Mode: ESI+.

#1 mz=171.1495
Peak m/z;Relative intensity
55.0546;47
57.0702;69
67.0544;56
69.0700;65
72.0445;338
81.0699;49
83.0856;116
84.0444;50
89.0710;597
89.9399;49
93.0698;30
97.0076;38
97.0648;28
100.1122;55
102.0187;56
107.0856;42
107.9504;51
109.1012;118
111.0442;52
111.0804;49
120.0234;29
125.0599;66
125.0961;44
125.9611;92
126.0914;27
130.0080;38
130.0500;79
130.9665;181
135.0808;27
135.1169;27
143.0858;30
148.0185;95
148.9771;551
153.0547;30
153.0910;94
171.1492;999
Composition C9H19N2O+; not identified further. Confidence 0.96. It comes off at 246 s.
Peak formulas, by exact mass: 55.0546: C4H7+ loss of C5H12N2O; 57.0702: C4H9+ loss of C5H10N2O; 67.0544: C5H7+ loss of C4H12N2O; 69.0700: C5H9+ loss of C4H10N2O; 72.0445: C3H6NO+ loss of C6H13N; 81.0699: C6H9+ loss of C3H10N2O; 83.0856: C6H11+ loss of C3H8N2O; 84.0444: C4H6NO+ loss of C5H13N; 89.0710: C3H9N2O+ loss of C6H10; 93.0698: C7H9+ loss of C2H10N2O; 97.0648: C6H9O+ loss of C3H10N2; 100.1122: C6H14N+ loss of C3H5NO; 107.0856: C8H11+ loss of CH8N2O; 109.1012: C8H13+ loss of CH6N2O; 111.0804: C7H11O+ loss of C2H8N2; 125.0961: C8H13O+ loss of CH6N2; 126.0914: C7H12NO+ loss of C2H7N; 171.1492: precursor
Ranked candidates for C9H18N2O [M+H]+: 3-Cyclohexyl-1,1-dimethylurea, CN(C)C(=O)NC1CCCCC1 (0.18); none of these (0.82)

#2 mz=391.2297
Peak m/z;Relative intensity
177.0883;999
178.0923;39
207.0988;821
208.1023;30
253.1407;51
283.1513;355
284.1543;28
C15H30N6O6, seen as [M+H]+. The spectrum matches Hexa(methoxymethyl)melamine, COCN(COC)c1nc(N(COC)COC)nc(N(COC)COC)n1 (MSI level 2). (Organic nitrogen compounds / Organonitrogen compounds). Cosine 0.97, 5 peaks. It comes off at 261 s.
Peak formulas, by exact mass: 177.0883: C7H9N6+; 207.0988: C8H11N6O+ loss of C7H20O5

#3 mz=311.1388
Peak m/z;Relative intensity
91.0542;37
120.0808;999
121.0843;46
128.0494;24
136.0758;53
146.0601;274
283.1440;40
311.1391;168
Ion formula probably C18H19N2O3+. Class: Carboxylic acids and derivatives. Confidence 0.80. It comes off at 246 s.
Peak formulas, by exact mass: 120.0808: C8H10N+ loss of C10H9NO3; 136.0758: C8H10NO+ loss of C10H9NO2; 146.0601: C9H8NO+ loss of C9H11NO2; 311.1391: precursor

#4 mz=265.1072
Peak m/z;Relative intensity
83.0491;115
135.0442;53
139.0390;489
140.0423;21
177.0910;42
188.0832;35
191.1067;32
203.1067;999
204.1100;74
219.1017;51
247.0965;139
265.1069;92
Ion C14H17O5+, likely [M+H]+ of C14H16O5; structure open. Confidence 0.99. It comes off at 255 s.
Peak formulas, by exact mass: 83.0491: C5H7O+ loss of C9H10O4; 135.0442: C8H7O2+ loss of C6H10O3; 139.0390: C7H7O3+ loss of C7H10O2; 177.0910: C11H13O2+ loss of C3H4O3; 203.1067: C13H15O2+ loss of CH2O3; 219.1017: C13H15O3+ loss of CH2O2; 247.0965: C14H15O4+ loss of H2O; 265.1069: precursor
Ranked candidates for C14H16O5 [M+H]+: Infectopyrone, COc1cc(C(C)=CC(C)=CC(=O)O)oc(=O)c1C (0.24); COc1cc(C(C)C2OC(=O)C=C2C)oc(=O)c1C (0.09); none of these (0.67)

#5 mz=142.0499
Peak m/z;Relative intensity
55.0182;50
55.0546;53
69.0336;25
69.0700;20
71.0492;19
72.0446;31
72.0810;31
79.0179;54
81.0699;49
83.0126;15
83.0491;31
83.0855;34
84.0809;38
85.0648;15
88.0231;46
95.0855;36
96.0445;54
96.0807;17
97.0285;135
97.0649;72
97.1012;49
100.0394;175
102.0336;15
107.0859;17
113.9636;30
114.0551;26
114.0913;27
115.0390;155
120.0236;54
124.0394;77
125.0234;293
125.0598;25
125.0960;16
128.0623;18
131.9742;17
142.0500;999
Composition C6H8NO3+; not identified further. Confidence 0.99. It comes off at 256 s.
Peak formulas, by exact mass: 55.0182: C3H3O+ loss of C3H5NO2; 55.0546: C4H7+ loss of C2HNO3; 69.0336: C4H5O+ loss of C2H3NO2; 71.0492: C4H7O+ loss of C2HNO2; 72.0446: C3H6NO+ loss of C3H2O2; 79.0179: C5H3O+ loss of CH5NO2; 83.0126: C4H3O2+ loss of C2H5NO; 83.0491: C5H7O+ loss of CHNO2; 96.0445: C5H6NO+ loss of CH2O2; 97.0285: C5H5O2+ loss of CH3NO; 100.0394: C4H6NO2+ loss of C2H2O; 114.0551: C5H8NO2+ loss of CO; 115.0390: C5H7O3+ loss of HCN; 124.0394: C6H6NO2+ loss of H2O; 125.0234: C6H5O3+ loss of NH3; 142.0500: precursor

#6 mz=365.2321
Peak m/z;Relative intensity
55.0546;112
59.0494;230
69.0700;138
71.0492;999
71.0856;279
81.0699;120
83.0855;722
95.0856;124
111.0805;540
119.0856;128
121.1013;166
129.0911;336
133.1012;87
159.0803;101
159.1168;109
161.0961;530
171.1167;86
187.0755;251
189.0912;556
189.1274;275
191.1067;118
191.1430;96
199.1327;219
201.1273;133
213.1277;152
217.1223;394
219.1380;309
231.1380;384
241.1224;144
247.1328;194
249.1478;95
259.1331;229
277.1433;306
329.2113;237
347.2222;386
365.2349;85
Composition C21H33O5+; not identified further. Confidence 0.91. It comes off at 254 s.
Peak formulas, by exact mass: 55.0546: C4H7+; 59.0494: C3H7O+; 69.0700: C5H9+; 71.0492: C4H7O+; 71.0856: C5H11+; 81.0699: C6H9+; 83.0855: C6H11+; 95.0856: C7H11+; 111.0805: C7H11O+; 119.0856: C9H11+; 129.0911: C7H13O2+; 133.1012: C10H13+; 159.0803: C11H11O+; 159.1168: C12H15+; 161.0961: C11H13O+; 171.1167: C13H15+ loss of C8H18O5; 187.0755: C12H11O2+ loss of C9H22O3; 189.0912: C12H13O2+ loss of C9H20O3; 189.1274: C13H17O+ loss of C8H16O4; 191.1067: C12H15O2+ loss of C9H18O3; 191.1430: C13H19O+ loss of C8H14O4; 199.1327: C11H19O3+ loss of C10H14O2; 201.1273: C14H17O+ loss of C7H16O4; 217.1223: C14H17O2+ loss of C7H16O3; 219.1380: C14H19O2+ loss of C7H14O3; 231.1380: C15H19O2+ loss of C6H14O3; 247.1328: C15H19O3+ loss of C6H14O2; 249.1478: C15H21O3+ loss of C6H12O2; 277.1433: C16H21O4+ loss of C5H12O; 329.2113: C21H29O3+ loss of 2 H2O; 347.2222: C21H31O4+ loss of H2O; 365.2349: precursor

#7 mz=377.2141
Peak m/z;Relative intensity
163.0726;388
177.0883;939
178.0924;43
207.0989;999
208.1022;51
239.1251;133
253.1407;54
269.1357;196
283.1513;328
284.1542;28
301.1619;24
[M+H]+ of C14H28N6O6; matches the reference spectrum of COCN(CO)c1nc(N(COC)COC)nc(N(COC)COC)n1. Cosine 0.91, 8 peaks. It comes off at 262 s.
Peak formulas, by exact mass: 163.0726: C6H7N6+; 177.0883: C7H9N6+; 207.0989: C8H11N6O+ loss of C6H18O5; 283.1513: C11H19N6O3+ loss of C3H10O3; 301.1619: C11H21N6O4+ loss of C3H8O2

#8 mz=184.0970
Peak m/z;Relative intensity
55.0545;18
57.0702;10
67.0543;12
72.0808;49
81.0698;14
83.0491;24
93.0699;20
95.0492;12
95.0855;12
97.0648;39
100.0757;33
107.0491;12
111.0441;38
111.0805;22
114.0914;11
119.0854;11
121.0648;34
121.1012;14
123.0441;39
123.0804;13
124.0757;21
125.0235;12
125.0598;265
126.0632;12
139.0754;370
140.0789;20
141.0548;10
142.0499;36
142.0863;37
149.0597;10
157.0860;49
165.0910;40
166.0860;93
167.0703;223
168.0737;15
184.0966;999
Ion C9H14NO3+, likely [M+H]+ of C9H13NO3; structure open. Confidence 0.91. It comes off at 251 s.
Peak formulas, by exact mass: 55.0545: C4H7+ loss of C5H7NO3; 72.0808: C4H10N+ loss of C5H4O3; 83.0491: C5H7O+ loss of C4H7NO2; 93.0699: C7H9+ loss of C2H5NO3; 97.0648: C6H9O+ loss of C3H5NO2; 100.0757: C5H10NO+ loss of C4H4O2; 111.0441: C6H7O2+ loss of C3H7NO; 111.0805: C7H11O+ loss of C2H3NO2; 121.0648: C8H9O+ loss of CH5NO2; 123.0441: C7H7O2+ loss of C2H7NO; 124.0757: C7H10NO+ loss of C2H4O2; 125.0598: C7H9O2+ loss of C2H5NO; 139.0754: C8H11O2+ loss of CH3NO; 142.0499: C6H8NO3+ loss of C3H6; 142.0863: C7H12NO2+ loss of C2H2O; 157.0860: C8H13O3+ loss of HCN; 166.0860: C9H12NO2+ loss of H2O; 167.0703: C9H11O3+ loss of NH3; 184.0966: precursor
Ranked candidates for C9H13NO3 [M+H]+: 3-Aipta, CC(=O)C1=C(O)C(C(C)C)NC1=O (0.15); none of these (0.85)

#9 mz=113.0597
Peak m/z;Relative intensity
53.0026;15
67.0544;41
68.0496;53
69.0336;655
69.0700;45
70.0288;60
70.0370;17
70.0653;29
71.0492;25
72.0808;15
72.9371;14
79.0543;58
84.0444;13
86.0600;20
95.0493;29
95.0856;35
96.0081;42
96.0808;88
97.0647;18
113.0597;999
Composition C6H9O2+; not identified further. Confidence 1.00. It comes off at 255 s.
Peak formulas, by exact mass: 67.0544: C5H7+ loss of CH2O2; 69.0336: C4H5O+ loss of C2H4O; 69.0700: C5H9+ loss of CO2; 95.0493: C6H7O+ loss of H2O; 113.0597: precursor
Ranked candidates for C6H10O3 [M+H-H2O]+: (Hydroxyethyl)methacrylate, C=C(C)C(=O)OCCO (0.39); none of these (0.61)

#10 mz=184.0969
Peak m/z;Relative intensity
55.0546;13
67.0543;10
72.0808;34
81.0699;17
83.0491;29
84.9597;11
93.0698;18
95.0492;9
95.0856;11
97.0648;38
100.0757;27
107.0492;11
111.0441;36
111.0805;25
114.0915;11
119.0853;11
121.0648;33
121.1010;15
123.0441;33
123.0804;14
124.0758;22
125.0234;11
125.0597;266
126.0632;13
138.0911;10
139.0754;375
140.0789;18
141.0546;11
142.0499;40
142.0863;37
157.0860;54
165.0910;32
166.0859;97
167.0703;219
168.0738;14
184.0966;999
Ion C9H14NO3+, likely [M+H]+ of C9H13NO3; structure open. Confidence 0.91. It comes off at 261 s.
Peak formulas, by exact mass: 72.0808: C4H10N+ loss of C5H4O3; 81.0699: C6H9+ loss of C3H5NO3; 83.0491: C5H7O+ loss of C4H7NO2; 93.0698: C7H9+ loss of C2H5NO3; 97.0648: C6H9O+ loss of C3H5NO2; 100.0757: C5H10NO+ loss of C4H4O2; 111.0441: C6H7O2+ loss of C3H7NO; 111.0805: C7H11O+ loss of C2H3NO2; 121.0648: C8H9O+ loss of CH5NO2; 123.0441: C7H7O2+ loss of C2H7NO; 124.0758: C7H10NO+ loss of C2H4O2; 125.0597: C7H9O2+ loss of C2H5NO; 139.0754: C8H11O2+ loss of CH3NO; 142.0499: C6H8NO3+ loss of C3H6; 142.0863: C7H12NO2+ loss of C2H2O; 157.0860: C8H13O3+ loss of HCN; 166.0859: C9H12NO2+ loss of H2O; 167.0703: C9H11O3+ loss of NH3; 184.0966: precursor
Ranked candidates for C9H13NO3 [M+H]+: 3-Aipta, CC(=O)C1=C(O)C(C(C)C)NC1=O (0.15); none of these (0.85)

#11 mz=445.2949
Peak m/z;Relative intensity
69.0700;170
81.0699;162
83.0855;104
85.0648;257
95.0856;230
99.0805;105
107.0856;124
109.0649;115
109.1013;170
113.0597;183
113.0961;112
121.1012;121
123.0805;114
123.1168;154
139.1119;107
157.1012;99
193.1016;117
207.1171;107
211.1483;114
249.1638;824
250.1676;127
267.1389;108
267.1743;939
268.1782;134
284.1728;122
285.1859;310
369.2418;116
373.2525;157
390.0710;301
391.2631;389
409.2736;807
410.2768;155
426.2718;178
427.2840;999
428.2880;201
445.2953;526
Composition C27H41O5+; not identified further. Class: Steroids and steroid derivatives. Confidence 1.00. It comes off at 255 s.
Peak formulas, by exact mass: 69.0700: C5H9+; 81.0699: C6H9+; 83.0855: C6H11+; 85.0648: C5H9O+; 95.0856: C7H11+; 99.0805: C6H11O+; 107.0856: C8H11+; 109.0649: C7H9O+; 109.1013: C8H13+; 113.0597: C6H9O2+; 113.0961: C7H13O+; 123.0805: C8H11O+; 123.1168: C9H15+; 139.1119: C9H15O+; 157.1012: C12H13+; 193.1016: C15H13+; 207.1171: C16H15+; 211.1483: C16H19+; 267.1743: C19H23O+ loss of C8H18O4; 285.1859: C19H25O2+ loss of C8H16O3; 369.2418: C24H33O3+ loss of C3H8O2; 373.2525: C27H33O+ loss of H8O4; 391.2631: C27H35O2+ loss of 3 H2O; 409.2736: C27H37O3+ loss of 2 H2O; 427.2840: C27H39O4+ loss of H2O; 445.2953: precursor

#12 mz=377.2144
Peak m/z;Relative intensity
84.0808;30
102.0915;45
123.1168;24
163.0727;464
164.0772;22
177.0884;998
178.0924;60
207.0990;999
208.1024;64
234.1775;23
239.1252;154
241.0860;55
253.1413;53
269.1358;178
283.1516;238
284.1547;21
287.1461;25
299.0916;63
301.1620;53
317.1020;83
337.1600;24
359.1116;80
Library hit: COCN(CO)c1nc(N(COC)COC)nc(N(COC)COC)n1; C14H28N6O6; [M+H]+. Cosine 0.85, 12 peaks. It comes off at 251 s.
Peak formulas, by exact mass: 163.0727: C6H7N6+; 177.0884: C7H9N6+; 207.0990: C8H11N6O+ loss of C6H18O5; 283.1516: C11H19N6O3+ loss of C3H10O3; 287.1461: C10H19N6O4+ loss of C4H10O2; 301.1620: C11H21N6O4+ loss of C3H8O2

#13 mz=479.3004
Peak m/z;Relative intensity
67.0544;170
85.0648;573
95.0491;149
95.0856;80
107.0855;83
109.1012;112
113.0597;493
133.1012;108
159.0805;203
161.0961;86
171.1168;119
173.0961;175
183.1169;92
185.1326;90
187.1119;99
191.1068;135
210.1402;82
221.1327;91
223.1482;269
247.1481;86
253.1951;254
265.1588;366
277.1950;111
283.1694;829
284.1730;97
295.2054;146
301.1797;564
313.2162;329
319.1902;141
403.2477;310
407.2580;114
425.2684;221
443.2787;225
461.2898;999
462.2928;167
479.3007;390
Ion C27H43O7+, likely [M+H]+ of C27H42O7; structure open. Class: Steroids and steroid derivatives. Confidence 0.94. It comes off at 250 s.
Peak formulas, by exact mass: 67.0544: C5H7+; 85.0648: C5H9O+; 95.0491: C6H7O+; 95.0856: C7H11+; 107.0855: C8H11+; 109.1012: C8H13+; 113.0597: C6H9O2+; 133.1012: C10H13+; 159.0805: C11H11O+; 161.0961: C11H13O+; 171.1168: C13H15+; 173.0961: C12H13O+; 183.1169: C14H15+; 185.1326: C14H17+; 187.1119: C13H15O+; 191.1068: C12H15O2+; 221.1327: C17H17+; 223.1482: C17H19+; 247.1481: C19H19+; 253.1951: C19H25+; 301.1797: C19H25O3+ loss of C8H18O4; 313.2162: C21H29O2+ loss of C6H14O5; 319.1902: C19H27O4+ loss of C8H16O3; 403.2477: C24H35O5+ loss of C3H8O2; 407.2580: C27H35O3+ loss of H8O4; 425.2684: C27H37O4+ loss of 3 H2O; 443.2787: C27H39O5+ loss of 2 H2O; 461.2898: C27H41O6+ loss of H2O; 479.3007: precursor

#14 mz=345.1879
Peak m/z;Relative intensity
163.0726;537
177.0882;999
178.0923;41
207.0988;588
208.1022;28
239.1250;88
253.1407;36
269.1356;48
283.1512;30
Composition C13H25N6O5+; not identified further. This ion alone may not settle the call. Confidence 0.90. It comes off at 260 s.
Peak formulas, by exact mass: 163.0726: C6H7N6+ loss of C7H18O5; 177.0882: C7H9N6+ loss of C6H16O5; 239.1250: C9H15N6O2+ loss of C4H10O3; 269.1356: C10H17N6O3+ loss of C3H8O2

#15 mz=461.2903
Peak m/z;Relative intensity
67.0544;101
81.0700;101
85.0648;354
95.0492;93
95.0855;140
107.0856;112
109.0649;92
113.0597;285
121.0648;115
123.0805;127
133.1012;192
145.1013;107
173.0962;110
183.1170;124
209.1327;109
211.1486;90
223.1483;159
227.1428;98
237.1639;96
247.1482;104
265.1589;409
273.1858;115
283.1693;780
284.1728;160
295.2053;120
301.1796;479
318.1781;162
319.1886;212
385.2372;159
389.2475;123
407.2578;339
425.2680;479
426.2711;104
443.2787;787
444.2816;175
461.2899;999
Composition C27H41O6+; not identified further. Confidence 1.00. It comes off at 260 s.
Peak formulas, by exact mass: 67.0544: C5H7+; 81.0700: C6H9+; 85.0648: C5H9O+; 95.0492: C6H7O+; 95.0855: C7H11+; 107.0856: C8H11+; 109.0649: C7H9O+; 113.0597: C6H9O2+; 121.0648: C8H9O+; 123.0805: C8H11O+; 133.1012: C10H13+; 145.1013: C11H13+; 173.0962: C12H13O+; 183.1170: C14H15+; 209.1327: C16H17+; 211.1486: C16H19+; 223.1483: C17H19+; 227.1428: C16H19O+; 237.1639: C18H21+; 247.1482: C19H19+; 273.1858: C18H25O2+ loss of C9H16O4; 283.1693: C19H23O2+ loss of C8H18O4; 295.2053: C21H27O+ loss of C6H14O5; 301.1796: C19H25O3+ loss of C8H16O3; 385.2372: C24H33O4+ loss of C3H8O2; 389.2475: C27H33O2+ loss of H8O4; 407.2578: C27H35O3+ loss of 3 H2O; 425.2680: C27H37O4+ loss of 2 H2O; 443.2787: C27H39O5+ loss of H2O; 461.2899: precursor

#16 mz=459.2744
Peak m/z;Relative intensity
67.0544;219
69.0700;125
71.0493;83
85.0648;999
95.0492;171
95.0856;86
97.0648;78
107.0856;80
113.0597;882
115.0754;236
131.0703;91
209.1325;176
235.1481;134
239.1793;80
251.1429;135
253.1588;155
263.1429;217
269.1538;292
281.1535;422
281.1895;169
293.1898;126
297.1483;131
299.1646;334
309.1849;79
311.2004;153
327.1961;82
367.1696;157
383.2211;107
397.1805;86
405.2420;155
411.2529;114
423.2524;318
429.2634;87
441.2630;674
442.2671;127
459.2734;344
Composition C27H39O6+; not identified further. Confidence 1.00. It comes off at 249 s.
Peak formulas, by exact mass: 67.0544: C5H7+; 69.0700: C5H9+; 71.0493: C4H7O+; 85.0648: C5H9O+; 95.0492: C6H7O+; 95.0856: C7H11+; 97.0648: C6H9O+; 107.0856: C8H11+; 113.0597: C6H9O2+; 115.0754: C6H11O2+; 131.0703: C6H11O3+; 209.1325: C16H17+; 235.1481: C18H19+; 239.1793: C18H23+; 251.1429: C18H19O+; 253.1588: C18H21O+; 269.1538: C18H21O2+ loss of C9H18O4; 281.1535: C19H21O2+ loss of C8H18O4; 281.1895: C20H25O+ loss of C7H14O5; 293.1898: C21H25O+ loss of C6H14O5; 297.1483: C19H21O3+ loss of C8H18O3; 299.1646: C19H23O3+ loss of C8H16O3; 309.1849: C21H25O2+ loss of C6H14O4; 311.2004: C21H27O2+ loss of C6H12O4; 327.1961: C21H27O3+ loss of C6H12O3; 383.2211: C24H31O4+ loss of C3H8O2; 405.2420: C27H33O3+ loss of 3 H2O; 411.2529: C26H35O4+ loss of CH4O2; 423.2524: C27H35O4+ loss of 2 H2O; 429.2634: C26H37O5+ loss of CH2O; 441.2630: C27H37O5+ loss of H2O; 459.2734: precursor

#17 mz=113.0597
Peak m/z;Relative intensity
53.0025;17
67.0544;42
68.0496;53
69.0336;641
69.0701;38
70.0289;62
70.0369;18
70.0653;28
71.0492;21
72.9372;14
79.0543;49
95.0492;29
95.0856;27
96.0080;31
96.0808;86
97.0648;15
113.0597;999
Composition C6H9O2+; not identified further. Confidence 1.00. It comes off at 266 s.
Peak formulas, by exact mass: 67.0544: C5H7+ loss of CH2O2; 69.0336: C4H5O+ loss of C2H4O; 69.0701: C5H9+ loss of CO2; 95.0492: C6H7O+ loss of H2O; 113.0597: precursor
Ranked candidates for C6H10O3 [M+H-H2O]+: (Hydroxyethyl)methacrylate, C=C(C)C(=O)OCCO (0.39); none of these (0.61)

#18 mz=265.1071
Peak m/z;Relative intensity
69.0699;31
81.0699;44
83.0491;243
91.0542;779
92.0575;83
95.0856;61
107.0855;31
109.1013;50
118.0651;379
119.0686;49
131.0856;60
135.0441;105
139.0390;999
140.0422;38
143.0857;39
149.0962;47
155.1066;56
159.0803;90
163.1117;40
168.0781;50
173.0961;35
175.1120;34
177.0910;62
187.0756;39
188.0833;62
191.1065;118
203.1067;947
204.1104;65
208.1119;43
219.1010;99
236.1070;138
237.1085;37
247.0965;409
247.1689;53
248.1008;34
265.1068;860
Ion C14H17O5+, likely [M+H]+ of C14H16O5; structure open. Confidence 0.94. It comes off at 266 s.
Peak formulas, by exact mass: 81.0699: C6H9+ loss of C8H8O5; 83.0491: C5H7O+ loss of C9H10O4; 91.0542: C7H7+ loss of C7H10O5; 95.0856: C7H11+ loss of C7H6O5; 109.1013: C8H13+ loss of C6H4O5; 131.0856: C10H11+ loss of C4H6O5; 135.0441: C8H7O2+ loss of C6H10O3; 139.0390: C7H7O3+ loss of C7H10O2; 149.0962: C10H13O+ loss of C4H4O4; 159.0803: C11H11O+ loss of C3H6O4; 177.0910: C11H13O2+ loss of C3H4O3; 191.1065: C12H15O2+ loss of C2H2O3; 203.1067: C13H15O2+ loss of CH2O3; 219.1010: C13H15O3+ loss of CH2O2; 247.0965: C14H15O4+ loss of H2O; 265.1068: precursor
Ranked candidates for C14H16O5 [M+H]+: Infectopyrone, COc1cc(C(C)=CC(C)=CC(=O)O)oc(=O)c1C (0.24); COc1cc(C(C)C2OC(=O)C=C2C)oc(=O)c1C (0.09); none of these (0.67)

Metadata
Organism: Alternaria
Acquired on: Q Exactive
Method: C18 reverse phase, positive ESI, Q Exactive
Extract: ethyl acetate
Material: fungal culture extract
Time: 3 weeks
Title: Chemical and Genetic Fungal Diversity
Repository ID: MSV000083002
